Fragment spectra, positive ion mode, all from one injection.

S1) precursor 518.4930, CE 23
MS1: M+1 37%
# large [above 33% of base peak]
262.2526 [C18H32N+] / 518.4925 [C34H64NO2+ (precursor)]
# medium [8-33%]
280.2632 [C18H34NO+]
# small [below 8%]
250.2527 [C17H32N+] / 488.4821 [C33H62NO+ loss of CH2O] / 500.4819 [C34H62NO+ loss of H2O]
Result: Composition C34H64NO2+; not identified further. Class: Sphingolipids. (p = 1.00). Eluted at 7.0 min.

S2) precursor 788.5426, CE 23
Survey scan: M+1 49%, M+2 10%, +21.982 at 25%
# large [above 33% of base peak]
603.5339 [C39H71O4+]
# small [below 8%]
184.0733 / 647.5017 [C36H72O7P+]
Result: Level 3: PS 36:2 | C42H78NO10P | [M+H]+. Eluted at 7.0 min.

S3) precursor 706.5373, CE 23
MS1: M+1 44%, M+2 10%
# large [above 33% of base peak]
184.0732 [C5H15NO4P+]
# medium [8-33%]
706.5354 [C38H77NO8P+ (precursor)]
Result: [M+H]+ of PC 30:0, C38H76NO8P. (p = 0.94). Eluted at 7.0 min.

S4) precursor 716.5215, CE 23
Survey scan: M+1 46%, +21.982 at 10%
# large [above 33% of base peak]
575.5024 [C37H67O4+]
# medium [8-33%]
184.0732 [C5H15NO4P+]
Result: Composition C39H75NO8P+; not identified further. (p = 1.00). Eluted at 7.1 min.

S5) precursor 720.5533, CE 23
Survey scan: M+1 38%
# large [above 33% of base peak]
184.0732 [C5H15NO4P+]
# medium [8-33%]
720.5534 [C39H79NO8P+ (precursor)]
Result: [M+H]+ of PC 31:0, C39H78NO8P. (p = 0.99). Eluted at 7.1 min.

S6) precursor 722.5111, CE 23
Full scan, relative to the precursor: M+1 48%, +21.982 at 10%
# large [above 33% of base peak]
359.2579 [C23H35O3+] / 364.2610 [C18H39NO4P+]
# medium [8-33%]
184.0733 [C5H15NO4P+]
# small [below 8%]
361.2736 [C23H37O3+]
Result: Composition C41H73NO7P+; not identified further. Class: Glycerophospholipids. (p = 1.00). Eluted at 7.1 min.

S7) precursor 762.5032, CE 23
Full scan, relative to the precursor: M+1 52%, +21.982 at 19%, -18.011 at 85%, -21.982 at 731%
# large [above 33% of base peak]
164.0083 [C2H8NNaO4P+] / 184.0733 / 577.5184 [C37H69O4+] / 621.4843 [C39H66NaO4+] / 719.4612 [C39H69NaO8P+ loss of C2H5N] / 762.5041 [C41H74NNaO8P+ (precursor)]
# medium [8-33%]
599.5020
# small [below 8%]
185.0770 / 186.0777 / 639.4944
Result: Composition C41H74NNaO8P+; not identified further. This ion alone may not settle the call. (p = 0.97). Eluted at 7.1 min.

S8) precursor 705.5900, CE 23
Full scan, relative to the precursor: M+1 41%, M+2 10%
# large [above 33% of base peak]
184.0732 [C5H15NO4P+]
Result: Composition C39H82N2O6P+; not identified further. (p = 1.00). Eluted at 7.1 min.

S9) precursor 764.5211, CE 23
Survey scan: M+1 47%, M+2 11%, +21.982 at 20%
# large [above 33% of base peak]
623.5023 [C41H67O4+]
# medium [8-33%]
184.0733 [C5H15NO4P+]
# small [below 8%]
579.5312
Result: Composition C43H75NO8P+; not identified further. (p = 0.98). Eluted at 7.1 min.

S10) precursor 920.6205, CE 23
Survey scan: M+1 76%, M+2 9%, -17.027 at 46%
# large [above 33% of base peak]
643.5669 [C42H75O4+] / 784.4846
# medium [8-33%]
121.8327 / 202.0892 / 754.5347 / 755.5357 [C46H76O6P+] / 780.5509 / 785.4891 / 835.5019 / 857.5062
Result: Lipid: PI 39:3 (C48H87O13P, [M+NH4]+). Sum composition; the individual chains are not resolved. Eluted at 7.1 min.

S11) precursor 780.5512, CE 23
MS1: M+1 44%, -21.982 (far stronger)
# large [above 33% of base peak]
184.0732 / 597.4847 / 721.4767 [C39H71NaO8P+ loss of C3H9N] / 780.5499 [C42H80NNaO8P+ (precursor)]
# medium [8-33%]
146.9818 [C2H5NaO4P+]
# small [below 8%]
86.0964 [C5H12N+] / 575.5026
Result: Likely formula C42H80NO8P ([M+Na]+, ion C42H80NNaO8P+). (p = 0.95). Eluted at 7.2 min.

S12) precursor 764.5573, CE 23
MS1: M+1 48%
# large [above 33% of base peak]
184.0732 [C5H15NO4P+]
# medium [8-33%]
623.5019 / 764.5534 [C44H79NO7P+ (precursor)]
Result: [M+H]+ of PC O-36:6, C44H78NO7P (rule-based lipid annotation). Eluted at 7.2 min.

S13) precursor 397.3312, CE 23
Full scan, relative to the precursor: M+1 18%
# large [above 33% of base peak]
397.3306 [C24H45O4+ (precursor)]
# medium [8-33%]
81.0699 [C6H9+] / 127.1117 [C8H15O+] / 155.1430 [C10H19O+]
# small [below 8%]
57.0699 [C4H9+] / 71.0855 [C5H11+] / 85.1012 [C6H13+] / 95.0855 [C7H11+] / 99.0804 [C6H11O+] / 109.1011 [C8H13+]
Result: Composition C24H45O4+; not identified further. Class: Fatty Acyls. May be an in-source fragment. (p = 0.99). Eluted at 7.3 min.

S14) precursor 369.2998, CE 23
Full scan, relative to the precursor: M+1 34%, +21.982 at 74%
# large [above 33% of base peak]
369.2995 [C22H41O4+ (precursor)]
# medium [8-33%]
57.0699 [C4H9+] / 127.1117 [C8H15O+]
# small [below 8%]
67.0542 [C5H7+] / 81.0699 [C6H9+] / 99.0804 [C6H11O+] / 109.1012 [C8H13+] / 155.1430 [C10H19O+] / 225.1849 [C14H25O2+]
Result: Composition C22H41O4+; not identified further. May be an in-source fragment. (p = 1.00). Eluted at 7.3 min.

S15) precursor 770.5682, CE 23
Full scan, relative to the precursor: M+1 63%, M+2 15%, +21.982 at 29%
# large [above 33% of base peak]
184.0732 [C5H15NO4P+]
# medium [8-33%]
727.4665 / 770.5651 [C43H81NO8P+ (precursor)]
Result: Likely formula C43H80NO8P ([M+H]+, ion C43H81NO8P+). Class: Glycerophospholipids. (p = 0.94). Eluted at 7.3 min.

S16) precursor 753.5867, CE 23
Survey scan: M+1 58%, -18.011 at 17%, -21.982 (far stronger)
# large [above 33% of base peak]
694.5131 [C38H74NNaO6P+ loss of C3H9N] / 753.5874 [C41H83N2NaO6P+ (precursor)]
# medium [8-33%]
570.5211 [C36H69NNaO2+] / 695.4614
# small [below 8%]
86.0964 [C5H12N+] / 571.4700
Result: Likely formula C41H83N2O6P ([M+Na]+, ion C41H83N2NaO6P+). (p = 0.97). Eluted at 7.3 min.

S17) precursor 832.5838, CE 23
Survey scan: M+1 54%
# large [above 33% of base peak]
184.0732 [C5H15NO4P+]
# medium [8-33%]
832.5824 [C48H83NO8P+ (precursor)]
Result: Likely formula C48H82NO8P ([M+H]+, ion C48H83NO8P+). (p = 0.91). Eluted at 7.4 min.

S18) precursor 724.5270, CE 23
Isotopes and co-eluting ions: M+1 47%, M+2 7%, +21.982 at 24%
# large [above 33% of base peak]
361.2735 [C23H37O3+]
# medium [8-33%]
364.2610 [C18H39NO4P+]
# small [below 8%]
203.1795 [C15H23+] / 269.2261 [C20H29+]
Result: Composition C41H75NO7P+; not identified further. (p = 1.00). Eluted at 7.4 min.

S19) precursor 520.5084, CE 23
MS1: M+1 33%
# large [above 33% of base peak]
264.2682 [C18H34N+] / 520.5082 [C34H66NO2+ (precursor)]
# medium [8-33%]
282.2789 [C18H36NO+]
# small [below 8%]
252.2684 [C17H34N+] / 490.4979 [C33H64NO+ loss of CH2O] / 502.4977 [C34H64NO+ loss of H2O]
Result: Composition C34H66NO2+; not identified further. Class: Sphingolipids. (p = 1.00). Eluted at 7.4 min.

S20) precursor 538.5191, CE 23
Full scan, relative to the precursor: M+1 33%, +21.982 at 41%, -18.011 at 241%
# large [above 33% of base peak]
264.2685 [C18H34N+] / 520.5085 [C34H66NO2+ loss of H2O]
# medium [8-33%]
282.2794 [C18H36NO+] / 502.4990 [C34H64NO+ loss of 2 H2O]
# small [below 8%]
228.9611 / 252.2686 [C17H34N+]
Result: Lipid: Cer 18:1;O2/16:0 (C34H67NO3, [M+H]+). Eluted at 7.4 min.

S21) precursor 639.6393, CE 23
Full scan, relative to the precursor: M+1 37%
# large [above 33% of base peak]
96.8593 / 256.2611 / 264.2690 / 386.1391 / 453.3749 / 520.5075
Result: Unassigned. Eluted at 7.4 min.

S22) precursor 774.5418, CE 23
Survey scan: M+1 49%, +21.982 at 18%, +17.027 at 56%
# large [above 33% of base peak]
184.0733 [C5H15NO4P+] / 385.2736 [C25H37O3+]
# medium [8-33%]
185.0769 / 390.2768 [C20H41NO4P+]
# small [below 8%]
186.0777
Result: Composition C45H77NO7P+; not identified further. Class: Glycerophospholipids. (p = 0.99). Eluted at 7.4 min.

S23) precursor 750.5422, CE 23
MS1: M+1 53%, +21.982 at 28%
# large [above 33% of base peak]
361.2737 [C23H37O3+] / 387.2893 [C25H39O3+] / 390.2768 [C20H41NO4P+]
# medium [8-33%]
364.2610 [C18H39NO4P+]
# small [below 8%]
88.1121 [C5H14N+] / 203.1795 [C15H23+] / 269.2265 [C20H29+] / 609.5236 [C41H69O3+]
Result: Composition C43H77NO7P+; not identified further. (p = 0.99). Eluted at 7.5 min.

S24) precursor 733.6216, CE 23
# large [above 33% of base peak]
184.0732 [C5H15NO4P+]
Result: Likely formula C41H85N2O6P ([M+H]+, ion C41H86N2O6P+). Class: Sphingolipids. (p = 1.00). Eluted at 7.5 min.

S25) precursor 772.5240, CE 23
# large [above 33% of base peak]
184.0732
# medium [8-33%]
729.4821 [C41H71NaO7P+ loss of C2H5N] / 772.5175 [C43H76NNaO7P+ (precursor)]
Result: Composition C43H76NNaO7P+; not identified further. This ion alone may not settle the call. (p = 0.98). Eluted at 7.5 min.

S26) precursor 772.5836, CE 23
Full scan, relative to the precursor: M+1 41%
# large [above 33% of base peak]
184.0732 [C5H15NO4P+]
# medium [8-33%]
729.4819 / 772.5850 [C43H83NO8P+ (precursor)]
# small [below 8%]
164.0083 / 631.5054 [C36H72O6P+]
Result: Composition C43H83NO8P+; not identified further. (p = 1.00). Eluted at 7.5 min.

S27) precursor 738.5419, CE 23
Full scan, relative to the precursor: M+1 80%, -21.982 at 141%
# large [above 33% of base peak]
361.2735 [C23H37O3+]
# medium [8-33%]
184.0733 [C5H15NO4P+] / 349.2737 [C22H37O3+] / 378.2766 [C19H41NO4P+] / 679.4666
# small [below 8%]
186.0777 / 203.1793 [C15H23+] / 269.2267 [C20H29+] / 390.2761 [C20H41NO4P+] / 738.5405 [C42H77NO7P+ (precursor)]
Result: Composition C42H77NO7P+; not identified further. Class: Glycerophospholipids. (p = 1.00). Eluted at 7.6 min.

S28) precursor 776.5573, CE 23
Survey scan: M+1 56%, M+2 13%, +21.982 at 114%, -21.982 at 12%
# large [above 33% of base peak]
387.2892 [C25H39O3+]
# medium [8-33%]
184.0733 [C5H15NO4P+] / 390.2766 [C20H41NO4P+]
# small [below 8%]
635.5389 [C43H71O3+]
Result: Composition C45H79NO7P+; not identified further. (p = 1.00). Eluted at 7.6 min.

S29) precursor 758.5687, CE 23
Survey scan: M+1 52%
# large [above 33% of base peak]
184.0732 [C5H15NO4P+]
# medium [8-33%]
758.5677 [C42H81NO8P+ (precursor)]
Result: Likely formula C42H80NO8P ([M+H]+, ion C42H81NO8P+). (p = 0.96). Eluted at 7.6 min.

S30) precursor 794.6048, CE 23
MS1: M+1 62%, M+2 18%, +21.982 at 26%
# large [above 33% of base peak]
184.0732 [C5H15NO4P+]
# medium [8-33%]
653.5465 [C36H78O7P+] / 794.6011 [C46H85NO7P+ (precursor)]
Result: Lipid: PC O-38:5 (C46H84NO7P, [M+H]+). Only the total of carbons and double bonds is known. Eluted at 7.6 min.

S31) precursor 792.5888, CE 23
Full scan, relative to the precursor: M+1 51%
# large [above 33% of base peak]
184.0732 [C5H15NO4P+]
# medium [8-33%]
185.0769 / 654.5517
Result: ether phosphatidylcholine; PC O-38:6; C46H82NO7P; [M+H]+. Eluted at 7.6 min.

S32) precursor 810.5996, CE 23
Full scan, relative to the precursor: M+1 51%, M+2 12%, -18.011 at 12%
# large [above 33% of base peak]
184.0732 [C5H15NO4P+]
# medium [8-33%]
810.5980 [C46H85NO8P+ (precursor)]
Result: [M+H]+ of PC 38:4, C46H84NO8P. (p = 0.99). Eluted at 7.6 min.

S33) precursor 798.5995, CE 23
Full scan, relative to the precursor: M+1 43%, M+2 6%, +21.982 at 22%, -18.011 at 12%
# large [above 33% of base peak]
184.0732 [C5H15NO4P+]
# medium [8-33%]
739.4644 / 798.5978 [C45H85NO8P+ (precursor)]
Result: Composition C45H85NO8P+; not identified further. (p = 1.00). Eluted at 7.7 min.

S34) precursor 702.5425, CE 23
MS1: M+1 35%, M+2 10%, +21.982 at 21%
# large [above 33% of base peak]
339.2891 [C21H39O3+]
# medium [8-33%]
313.2735 [C19H37O3+] / 364.2610 [C18H39NO4P+]
# small [below 8%]
390.2764 [C20H41NO4P+]
Result: Likely formula C39H76NO7P ([M+H]+, ion C39H77NO7P+). (p = 0.98). Eluted at 7.7 min.

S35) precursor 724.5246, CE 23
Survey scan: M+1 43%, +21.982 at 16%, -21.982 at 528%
# large [above 33% of base peak]
681.4816 [C37H71NaO7P+ loss of C2H5N] / 724.5241 [C39H76NNaO7P+ (precursor)]
# medium [8-33%]
164.0083 [C2H8NNaO4P+] / 561.5236 [C37H69O3+]
# small [below 8%]
120.9660 / 441.2369 [C21H39NaO6P+] / 583.5056 [C37H68NaO3+]
Result: Likely formula C39H76NO7P ([M+Na]+, ion C39H76NNaO7P+). (p = 0.97). Eluted at 7.7 min.

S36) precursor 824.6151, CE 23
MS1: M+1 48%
# large [above 33% of base peak]
184.0733 [C5H15NO4P+]
# medium [8-33%]
765.4819 / 824.6163 [C47H87NO8P+ (precursor)]
# small [below 8%]
162.9558
Result: Composition C47H87NO8P+; not identified further. Class: Glycerophospholipids. (p = 0.99). Eluted at 7.8 min.

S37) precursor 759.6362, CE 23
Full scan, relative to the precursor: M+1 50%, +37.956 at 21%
# large [above 33% of base peak]
184.0730 [C5H15NO4P+]
Result: [M+H]+ of SM 38:1;O2, C43H87N2O6P. (p = 1.00). Eluted at 7.8 min.

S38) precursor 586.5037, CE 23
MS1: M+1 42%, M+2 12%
# large [above 33% of base peak]
397.3312 [C24H45O4+] / 425.3622 [C26H49O4+]
# medium [8-33%]
89.0596 / 97.1012 [C7H13+] / 228.9595 / 369.2984
# small [below 8%]
67.9419 / 133.0859 / 251.1713 / 454.1993
Result: Likely formula C34H64O6 ([M+NH4]+, ion C34H68NO6+). (p = 0.98). Eluted at 7.8 min.

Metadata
Sample origin: Homo sapiens
MS platform: Thermo Orbitrap Exploris 240
Sample: strain: HFF-hTERT fibroblasts; time: 48 hours post infection; material: cultured fibroblast cells; treatment: mock infection; infection status: Uninfected
Project: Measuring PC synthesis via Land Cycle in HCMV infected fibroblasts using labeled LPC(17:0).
